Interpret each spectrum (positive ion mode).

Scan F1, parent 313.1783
81.0701:5[C6H9+] 95.0856:6[C7H11+] 169.1014:4[C13H13+] 173.0961:13[C12H13O+] 181.1015:3 183.1172:3 185.0961:4 187.1117:11[C13H15O+] 197.0961:5[C14H13O+] 199.1121:4 209.1325:10[C16H17+] 210.1390:4 211.1116:48[C15H15O+] 225.1277:5[C16H17O+ (loss of C4H8O2)] 249.1637:10[C19H21+ (loss of CH2O2 + H2O)] 267.1740:100[C19H23O+ (loss of CH2O2)] 268.1771:10 313.1798:6[C20H25O3+ precursor]
Which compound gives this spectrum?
Ion formula C20H25O3+; adduct and structure open. RT = 3.8 min

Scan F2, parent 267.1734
81.0700:7[C6H9+] 95.0855:8[C7H11+] 167.0854:7[C13H11+] 169.1010:16[C13H13+ (loss of C6H10O)] 173.0960:14[C12H13O+ (loss of C7H10)] 181.1013:7[C14H13+ (loss of C5H10O)] 183.1167:9[C14H15+ (loss of C5H8O)] 187.1116:12[C13H15O+ (loss of C6H8)] 197.0961:10[C14H13O+ (loss of C5H10)] 199.1117:6[C14H15O+ (loss of C5H8)] 207.1169:6[C16H15+ (loss of C3H8O)] 209.1324:17[C16H17+ (loss of C3H6O)] 210.1403:6 211.1116:100[C15H15O+ (loss of C4H8)] 212.1146:7 225.1275:12[C16H17O+ (loss of C3H6)] 249.1637:14[C19H21+ (loss of H2O)] 267.1740:58[C19H23O+ precursor]
What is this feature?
Ion formula C19H23O+; adduct and structure open. RT = 3.8 min

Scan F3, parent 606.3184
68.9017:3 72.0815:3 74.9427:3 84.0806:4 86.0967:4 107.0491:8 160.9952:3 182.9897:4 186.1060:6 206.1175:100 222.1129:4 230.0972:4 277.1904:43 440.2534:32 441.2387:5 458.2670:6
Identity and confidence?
Not annotated. RT = 3.7 min

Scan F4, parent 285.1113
86.0965:3 91.9120:3 95.0858:2[C7H11+] 110.0713:4 155.0859:2[C12H11+] 161.0595:11[C10H9O2+] 165.0698:2[C13H9+] 193.0650:4[C14H9O+ (loss of C3H8O3)] 211.1245:3 221.0603:3[C15H9O2+ (loss of C2H8O2)] 225.0908:12[C15H13O2+ (loss of C2H4O2)] 239.1794:2 252.1582:3 253.0853:12[C16H13O3+ (loss of CH4O)] 267.1007:2[C17H15O3+ (loss of H2O)] 269.1270:2 270.0883:8[C16H14O4+•] 285.1118:100[C17H17O4+ precursor]
Identity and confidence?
The ion is best explained as C17H17O4+. RT = 3.8 min

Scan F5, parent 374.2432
62.0605:3 70.0657:2 85.0284:6[C4H5O2+] 110.0713:21[C5H8N3+] 156.0769:70[C6H10N3O2+] 203.1433:2 216.1241:3 219.1744:100[C15H23O+] 220.1776:8
Which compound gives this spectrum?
Likely formula C21H31N3O3 ([M+H]+, ion C21H32N3O3+). Likely class: Carboxylic acids and derivatives. RT = 3.7 min.
Ranked candidates for C21H31N3O3 [M+H]+: 0.20 CC(C)(C)c1cc(CNC(Cc2cnc[nH]2)C(=O)O)cc(C(C)(C)C)c1O (in silico) | 0.80 something else

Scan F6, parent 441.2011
72.0810:2 145.0284:23[C9H5O2+] 177.0546:100[C10H9O3+ feruloyl acylium] 178.0578:4 248.1280:4[C14H18NO3+ from *CCCCNC(=O)C=Cc1ccc(O)c(OC)c1] 265.1544:23[C14H21N2O3+ from *NCCCCNC(=O)C=Cc1ccc(O)c(OC)c1]
What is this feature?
[M+H]+ of Diferuloyl putrescine (C24H28N2O6); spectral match. COc1cc(C=CC(=O)NCCCCNC(=O)C=Cc2ccc(O)c(OC)c2)ccc1O. Belongs to Benzenoids / Phenols. RT = 3.8 min

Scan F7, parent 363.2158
81.0701:8[C6H9+] 84.0809:3 91.0542:7[C7H7+] 93.0700:3 95.0856:6[C7H11+] 105.0700:16[C8H9+] 119.0857:10[C9H11+] 147.1169:47[C11H15+] 149.1322:3 157.1015:6[C12H13+] 175.1118:100[C12H15O+] 176.1147:3 193.1222:82[C12H17O2+] 299.2015:3 327.1954:9[C21H27O3+ (loss of 2 H2O)] 345.2062:50[C21H29O4+ (loss of H2O)] 346.2079:3 363.2172:57[C21H31O5+ precursor]
What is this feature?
Ion formula C21H31O5+; adduct and structure open. RT = 3.7 min

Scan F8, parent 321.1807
55.0547:13[C4H7+] 69.0702:6[C5H9+] 81.0701:17[C6H9+] 83.0857:16[C6H11+] 95.0855:5[C7H11+] 107.0854:5[C8H11+] 108.0808:63[C7H10N+] 109.1013:12[C8H13+] 121.1013:10[C9H13+] 126.0912:45[C7H12NO+] 134.0965:5[C9H12N+] 136.0759:19[C8H10NO+] 150.0914:88[C9H12NO+] 168.1020:100[C9H14NO2+] 178.0861:68[C10H12NO2+] 196.0967:25[C10H14NO3+] 275.1754:36[C16H23N2O2+ (loss of CH2O2)] 303.1708:26[C17H23N2O3+ (loss of H2O)]
Annotation?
Likely formula C17H24N2O4 ([M+H]+, ion C17H25N2O4+). RT = 3.7 min

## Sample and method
Organism: Mus musculus
MS platform: Q Exactive
Latitude and longitude as deposited: 40.10 N, 107.25 W
Strain: C57BL/6N
Setting: normal light:dark cycle
Method: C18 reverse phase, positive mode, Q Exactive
Material: feces
Treatment: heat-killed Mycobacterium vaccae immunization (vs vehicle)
Time: day 48
Social defeat: SHC
Dataset: ONR Primary - Stool
